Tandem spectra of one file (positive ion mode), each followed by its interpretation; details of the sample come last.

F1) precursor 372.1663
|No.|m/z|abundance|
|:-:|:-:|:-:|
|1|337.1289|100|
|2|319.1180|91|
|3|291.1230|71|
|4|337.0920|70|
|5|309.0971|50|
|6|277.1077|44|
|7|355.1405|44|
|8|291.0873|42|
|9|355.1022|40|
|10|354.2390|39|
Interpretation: The ion is C17H26NO8+. Observed at 3.1 min.
Annotated peaks: 355.1405 = C17H23O8+ (loss of NH3) | 337.1289 = C17H21O7+ (loss of H2O + NH3) | 319.1180 = C17H19O6+ (loss of 2 H2O + NH3) | 309.0971 = C15H17O7+ (loss of C2H9NO) | 291.1230 = C16H19O5+ (loss of CH7NO3) | 291.0873 = C15H15O6+ (loss of C2H11NO2) | 277.1077 = C15H17O5+ (loss of C2H9NO3)

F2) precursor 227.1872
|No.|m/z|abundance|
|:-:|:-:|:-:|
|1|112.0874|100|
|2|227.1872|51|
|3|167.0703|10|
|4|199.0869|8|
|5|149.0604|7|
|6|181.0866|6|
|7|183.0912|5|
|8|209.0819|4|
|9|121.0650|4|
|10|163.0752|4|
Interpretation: Unknown. Observed at 3.1 min.

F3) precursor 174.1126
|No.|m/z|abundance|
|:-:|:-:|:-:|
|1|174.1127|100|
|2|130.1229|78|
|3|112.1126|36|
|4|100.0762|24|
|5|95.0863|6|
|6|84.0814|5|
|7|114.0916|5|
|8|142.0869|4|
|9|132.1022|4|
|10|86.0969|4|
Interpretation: The ion is C8H16NO3+. Possibly formed in the source. Observed at 3.1 min.
Annotated peaks: 174.1127 = precursor | 142.0869 = C7H12NO2+ (loss of CH4O) | 132.1022 = C6H14NO2+ (loss of C2H2O) | 130.1229 = C7H16NO+ (loss of CO2) | 114.0916 = C6H12NO+ (loss of C2H4O2) | 112.1126 = C7H14N+ (loss of CH2O3) | 100.0762 = C5H10NO+ (loss of C3H6O2) | 95.0863 = C7H11+ (loss of CH5NO3) | 86.0969 = C5H12N+ (loss of C3H4O3) | 84.0814 = C5H10N+ (loss of C3H6O3)

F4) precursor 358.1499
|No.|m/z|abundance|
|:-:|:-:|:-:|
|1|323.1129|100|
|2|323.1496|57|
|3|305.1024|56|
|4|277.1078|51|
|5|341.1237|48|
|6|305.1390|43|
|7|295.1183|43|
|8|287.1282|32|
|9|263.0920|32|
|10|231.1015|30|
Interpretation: Ion C16H24NO8+, likely [M+NH4]+ of C16H20O8; structure open. Observed at 3.1 min.
Annotated peaks: 341.1237 = C16H21O8+ (loss of NH3) | 323.1129 = C16H19O7+ (loss of H2O + NH3) | 305.1024 = C16H17O6+ (loss of 2 H2O + NH3) | 295.1183 = C15H19O6+ (loss of CH5NO2) | 277.1078 = C15H17O5+ (loss of CH7NO3) | 263.0920 = C14H15O5+ (loss of C2H9NO3) | 231.1015 = C14H15O3+ (loss of C2H9NO5)

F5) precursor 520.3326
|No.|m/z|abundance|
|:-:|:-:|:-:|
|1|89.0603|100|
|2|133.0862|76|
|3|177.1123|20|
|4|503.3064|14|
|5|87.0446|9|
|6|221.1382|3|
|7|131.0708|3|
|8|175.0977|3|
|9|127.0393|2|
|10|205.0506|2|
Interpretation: [M+NH4]+, C22H46O12, OCCOCCOCCOCCOCCOCCOCCOCCOCCOCCOCCO, undecaethylene glycol [level 2]. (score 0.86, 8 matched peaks). Observed at 3.2 min.
Annotated peaks: 503.3064 = C22H47O12+ (loss of NH3) | 177.1123 = C8H17O4+ (piece *CCOCCOCCOCCO) | 175.0977 = C8H15O4+ | 133.0862 = C6H13O3+ (piece *CCOCCOCCO) | 131.0708 = C6H11O3+ | 89.0603 = C4H9O2+ (piece *CCOCCO) | 87.0446 = C4H7O2+

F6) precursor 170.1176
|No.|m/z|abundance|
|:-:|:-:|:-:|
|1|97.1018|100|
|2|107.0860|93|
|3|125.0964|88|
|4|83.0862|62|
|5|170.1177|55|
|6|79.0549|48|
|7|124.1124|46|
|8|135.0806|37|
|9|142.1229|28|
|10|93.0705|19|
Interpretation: The ion is C9H16NO2+. Observed at 3.2 min.
Annotated peaks: 170.1177 = precursor | 142.1229 = C8H16NO+ (loss of CO) | 135.0806 = C9H11O+ (loss of H2O + NH3) | 125.0964 = C8H13O+ (loss of CH3NO) | 124.1124 = C8H14N+ (loss of CH2O2) | 107.0860 = C8H11+ (loss of CH5NO2) | 97.1018 = C7H13+ (loss of C2H3NO2) | 93.0705 = C7H9+ (loss of C2H7NO2) | 83.0862 = C6H11+ (loss of C3H5NO2) | 79.0549 = C6H7+ (loss of C3H9NO2)

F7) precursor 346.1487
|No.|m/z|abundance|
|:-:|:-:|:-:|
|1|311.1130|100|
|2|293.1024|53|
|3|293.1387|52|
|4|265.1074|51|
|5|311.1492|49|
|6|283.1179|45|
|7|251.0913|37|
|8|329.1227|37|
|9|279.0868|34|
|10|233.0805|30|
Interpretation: Ion C15H24NO8+, likely [M+NH4]+ of C15H20O8; structure open. Observed at 3.2 min.
Annotated peaks: 311.1130 = C15H19O7+ (loss of H2O + NH3) | 293.1024 = C15H17O6+ (loss of 2 H2O + NH3) | 283.1179 = C14H19O6+ (loss of CH5NO2) | 279.0868 = C14H15O6+ (loss of CH9NO2) | 265.1074 = C14H17O5+ (loss of CH7NO3) | 251.0913 = C13H15O5+ (loss of C2H9NO3)

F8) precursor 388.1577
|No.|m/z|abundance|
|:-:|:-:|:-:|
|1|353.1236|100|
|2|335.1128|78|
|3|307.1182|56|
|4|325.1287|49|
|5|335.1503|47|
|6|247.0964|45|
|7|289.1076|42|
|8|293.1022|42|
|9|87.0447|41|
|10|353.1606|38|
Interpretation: The ion is C17H26NO9+. Observed at 3.2 min.
Annotated peaks: 353.1236 = C17H21O8+ (loss of H2O + NH3) | 335.1128 = C17H19O7+ (loss of 2 H2O + NH3) | 325.1287 = C16H21O7+ (loss of CH5NO2) | 307.1182 = C16H19O6+ (loss of CH7NO3) | 293.1022 = C15H17O6+ (loss of C2H9NO3) | 289.1076 = C16H17O5+ (loss of CH9NO4) | 247.0964 = C14H15O4+ (loss of C3H11NO5) | 87.0447 = C4H7O2+

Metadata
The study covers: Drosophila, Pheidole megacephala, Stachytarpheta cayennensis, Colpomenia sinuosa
MS platform: Q Exactive
This injection: method: C18 reverse phase, positive mode, Q Exactive; material: seawater dissolved organic matter; extract: methanol (100%); latitude and longitude as deposited: 21.63 N, 158.05 W
Study: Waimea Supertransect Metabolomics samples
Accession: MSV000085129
